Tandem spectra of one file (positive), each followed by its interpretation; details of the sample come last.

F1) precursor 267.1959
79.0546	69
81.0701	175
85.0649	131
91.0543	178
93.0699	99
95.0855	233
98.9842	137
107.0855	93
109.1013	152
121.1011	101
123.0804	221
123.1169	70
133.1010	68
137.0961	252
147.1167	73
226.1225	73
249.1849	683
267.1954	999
Composition C16H27O3+; not identified further. Estimated probability 1.00. Elutes at 330 s.
Peak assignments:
- 267.1954 C16H27O3+ precursor
- 249.1849 C16H25O2+
- 147.1167 C11H15+
- 137.0961 C9H13O+
- 123.1169 C9H15+
- 123.0804 C8H11O+
- 121.1011 C9H13+
- 109.1013 C8H13+
- 107.0855 C8H11+
- 95.0855 C7H11+
- 93.0699 C7H9+
- 91.0543 C7H7+
- 85.0649 C5H9O+
- 81.0701 C6H9+
- 79.0546 C6H7+

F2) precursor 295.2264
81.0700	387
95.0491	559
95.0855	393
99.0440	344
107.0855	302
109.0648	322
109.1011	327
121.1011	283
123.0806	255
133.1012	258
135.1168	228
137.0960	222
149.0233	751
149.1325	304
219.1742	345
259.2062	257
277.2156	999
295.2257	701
Composition C18H31O3+; not identified further. Estimated probability 0.99. Elutes at 330 s.
Peak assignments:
- 295.2257 C18H31O3+ precursor
- 277.2156 C18H29O2+
- 259.2062 C18H27O+
- 219.1742 C15H23O+
- 149.1325 C11H17+
- 137.0960 C9H13O+
- 135.1168 C10H15+
- 123.0806 C8H11O+
- 121.1011 C9H13+
- 109.1011 C8H13+
- 109.0648 C7H9O+
- 107.0855 C8H11+
- 99.0440 C5H7O2+
- 95.0855 C7H11+
- 95.0491 C6H7O+
- 81.0700 C6H9+

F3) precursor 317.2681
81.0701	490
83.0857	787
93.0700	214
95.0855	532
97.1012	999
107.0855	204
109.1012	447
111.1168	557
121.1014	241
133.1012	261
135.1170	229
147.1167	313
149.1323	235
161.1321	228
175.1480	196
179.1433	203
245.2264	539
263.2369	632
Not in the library, but it fragments like 8-hydroxy-8-(3-octyloxiran-2-yl)octanoic acid (CCCCCCCCC1OC1C(O)CCCCCCC(=O)O) offset by +2.0157 = +H2. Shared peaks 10, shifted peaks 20. Formula C18H36O4, [M+H]+. The formula is firmer than the structure. Elutes at 331 s.
Peak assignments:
- 263.2369 C18H31O+
- 245.2264 C18H29+
- 161.1321 C12H17+
- 149.1323 C11H17+
- 147.1167 C11H15+
- 135.1170 C10H15+
- 121.1014 C9H13+
- 111.1168 C8H15+
- 109.1012 C8H13+
- 107.0855 C8H11+
- 97.1012 C7H13+
- 95.0855 C7H11+
- 93.0700 C7H9+
- 83.0857 C6H11+
- 81.0701 C6H9+

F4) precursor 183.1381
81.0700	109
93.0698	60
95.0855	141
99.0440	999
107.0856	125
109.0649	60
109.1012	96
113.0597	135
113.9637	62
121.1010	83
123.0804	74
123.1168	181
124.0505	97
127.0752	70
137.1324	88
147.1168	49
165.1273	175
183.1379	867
C11H19O2+; most likely C11H18O2 as [M+H]+. No structure assigned. Estimated probability 0.89. Elutes at 332 s.
Peak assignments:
- 183.1379 C11H19O2+ precursor
- 165.1273 C11H17O+
- 147.1168 C11H15+
- 137.1324 C10H17+
- 127.0752 C7H11O2+
- 123.1168 C9H15+
- 123.0804 C8H11O+
- 121.1010 C9H13+
- 113.0597 C6H9O2+
- 109.1012 C8H13+
- 109.0649 C7H9O+
- 107.0856 C8H11+
- 99.0440 C5H7O2+
- 95.0855 C7H11+
- 93.0698 C7H9+
- 81.0700 C6H9+

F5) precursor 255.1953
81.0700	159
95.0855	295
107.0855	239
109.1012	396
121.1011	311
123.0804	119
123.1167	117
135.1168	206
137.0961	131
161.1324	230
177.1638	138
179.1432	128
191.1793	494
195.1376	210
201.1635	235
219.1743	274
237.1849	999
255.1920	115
Level 3: related to FA 18:2;O, with -C3H6 (-42.0470 Da). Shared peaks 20, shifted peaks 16. Likely C15H26O3, observed as [M+H]+. Suggests C3H6 fewer (shorter chain). The scaffold is a hypothesis. Elutes at 333 s.
Peak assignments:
- 237.1849 C15H25O2+
- 219.1743 C15H23O+
- 201.1635 C15H21+
- 195.1376 C12H19O2+
- 191.1793 C14H23+
- 179.1432 C12H19O+
- 177.1638 C13H21+
- 161.1324 C12H17+
- 137.0961 C9H13O+
- 135.1168 C10H15+
- 123.1167 C9H15+
- 123.0804 C8H11O+
- 121.1011 C9H13+
- 109.1012 C8H13+
- 107.0855 C8H11+
- 95.0855 C7H11+
- 81.0700 C6H9+

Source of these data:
Acquired on: Q Exactive
This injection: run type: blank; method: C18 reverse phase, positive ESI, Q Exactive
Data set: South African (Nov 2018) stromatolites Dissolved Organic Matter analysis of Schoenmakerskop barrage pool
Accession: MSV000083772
